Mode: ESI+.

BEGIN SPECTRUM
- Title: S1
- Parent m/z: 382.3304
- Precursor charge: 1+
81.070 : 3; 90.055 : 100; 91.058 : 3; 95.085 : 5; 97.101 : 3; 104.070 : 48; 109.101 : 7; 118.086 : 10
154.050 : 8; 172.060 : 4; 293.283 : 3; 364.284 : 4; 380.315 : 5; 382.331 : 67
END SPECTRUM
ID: Composition C23H44NO3+; not identified further. Likely class: Carboxylic acids and derivatives. Confidence 1.00. Eluted at 15.6 min.
Peak formulas, by exact mass: m/z 90.055 C3H8NO2+; m/z 95.085 C7H11+; m/z 104.070 C4H10NO2+; m/z 109.101 C8H13+; m/z 118.086 C5H12NO2+; m/z 382.331 C23H44NO3+ (precursor)

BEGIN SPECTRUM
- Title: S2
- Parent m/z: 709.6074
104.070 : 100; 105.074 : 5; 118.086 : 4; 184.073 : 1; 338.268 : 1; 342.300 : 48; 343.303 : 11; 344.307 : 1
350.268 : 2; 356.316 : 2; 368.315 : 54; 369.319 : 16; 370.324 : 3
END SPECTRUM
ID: Not annotated. Eluted at 15.6 min.

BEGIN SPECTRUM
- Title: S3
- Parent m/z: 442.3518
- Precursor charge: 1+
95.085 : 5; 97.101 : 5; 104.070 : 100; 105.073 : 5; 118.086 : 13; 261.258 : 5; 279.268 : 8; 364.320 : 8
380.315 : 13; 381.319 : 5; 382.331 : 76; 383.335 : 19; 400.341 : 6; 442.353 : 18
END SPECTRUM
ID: Composition C25H48NO5+; not identified further. Likely class: Carboxylic acids and derivatives. Confidence 0.97. Eluted at 15.7 min.
Peak formulas, by exact mass: m/z 95.085 C7H11+; m/z 97.101 C7H13+; m/z 104.070 C4H10NO2+; m/z 118.086 C5H12NO2+; m/z 261.258 C19H33+; m/z 279.268 C19H35O+; m/z 364.320 C23H42NO2+ (loss of C2H6O3); m/z 380.315 C23H42NO3+ (loss of C2H6O2); m/z 382.331 C23H44NO3+ (loss of C2H4O2); m/z 400.341 C23H46NO4+ (loss of C2H2O); m/z 442.353 C25H48NO5+ (precursor)

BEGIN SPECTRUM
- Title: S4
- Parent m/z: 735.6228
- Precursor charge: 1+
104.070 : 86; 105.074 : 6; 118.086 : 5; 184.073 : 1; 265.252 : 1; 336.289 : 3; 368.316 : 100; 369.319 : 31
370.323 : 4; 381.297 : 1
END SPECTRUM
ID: Composition C44H83N2O6+; not identified further. Confidence 0.98. Eluted at 15.7 min.
Peak formulas, by exact mass: m/z 104.070 C4H10NO2+; m/z 118.086 C5H12NO2+; m/z 368.316 C22H42NO3+

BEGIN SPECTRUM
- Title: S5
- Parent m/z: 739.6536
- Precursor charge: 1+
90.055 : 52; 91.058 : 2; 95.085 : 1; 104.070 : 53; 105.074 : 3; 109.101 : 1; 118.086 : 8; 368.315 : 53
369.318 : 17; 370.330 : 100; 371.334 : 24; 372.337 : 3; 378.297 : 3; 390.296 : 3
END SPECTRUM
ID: Composition C44H87N2O6+; not identified further. Confidence 0.97. Eluted at 15.8 min.
Peak formulas, by exact mass: m/z 90.055 C3H8NO2+; m/z 104.070 C4H10NO2+; m/z 118.086 C5H12NO2+; m/z 368.315 C22H42NO3+; m/z 370.330 C22H44NO3+

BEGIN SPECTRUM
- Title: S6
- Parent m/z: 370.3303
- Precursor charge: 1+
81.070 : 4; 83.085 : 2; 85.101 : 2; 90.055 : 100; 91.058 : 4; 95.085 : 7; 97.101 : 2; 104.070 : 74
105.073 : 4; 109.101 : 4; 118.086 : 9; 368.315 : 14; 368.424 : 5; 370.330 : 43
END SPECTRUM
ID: Composition C22H44NO3+; not identified further. Confidence 1.00. Eluted at 15.8 min.
Peak formulas, by exact mass: m/z 90.055 C3H8NO2+; m/z 95.085 C7H11+; m/z 104.070 C4H10NO2+; m/z 118.086 C5H12NO2+; m/z 370.330 C22H44NO3+ (precursor)

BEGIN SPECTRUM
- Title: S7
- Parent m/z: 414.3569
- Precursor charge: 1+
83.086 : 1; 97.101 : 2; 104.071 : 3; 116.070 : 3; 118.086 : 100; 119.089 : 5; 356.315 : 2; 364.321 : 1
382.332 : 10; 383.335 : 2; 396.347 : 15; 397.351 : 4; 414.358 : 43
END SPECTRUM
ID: Composition C24H48NO4+; not identified further. Likely class: Carboxylic acids and derivatives. Confidence 1.00. Eluted at 16.1 min.
Peak formulas, by exact mass: m/z 118.086 C5H12NO2+; m/z 382.332 C23H44NO3+ (loss of CH4O); m/z 396.347 C24H46NO3+ (loss of H2O); m/z 414.358 C24H48NO4+ (precursor)

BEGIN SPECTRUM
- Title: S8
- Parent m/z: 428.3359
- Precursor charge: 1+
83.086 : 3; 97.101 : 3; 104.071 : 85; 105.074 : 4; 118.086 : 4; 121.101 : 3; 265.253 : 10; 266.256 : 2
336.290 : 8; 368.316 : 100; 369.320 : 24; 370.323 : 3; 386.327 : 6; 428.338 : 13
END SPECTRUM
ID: Likely formula C24H45NO5 ([M+H]+, ion C24H46NO5+). Confidence 0.70. Eluted at 16.1 min.
Peak formulas, by exact mass: m/z 104.071 C4H10NO2+; m/z 265.253 C18H33O+; m/z 336.290 C21H38NO2+ (loss of C3H8O3); m/z 368.316 C22H42NO3+ (loss of C2H4O2); m/z 386.327 C22H44NO4+ (loss of C2H2O); m/z 428.338 C24H46NO5+ (precursor)

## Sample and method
Organism: Melophlus (sponge)
Setting: Guam
Material: frozen sponge tissue
Extract: dichloromethane-methanol (1:1)
Method: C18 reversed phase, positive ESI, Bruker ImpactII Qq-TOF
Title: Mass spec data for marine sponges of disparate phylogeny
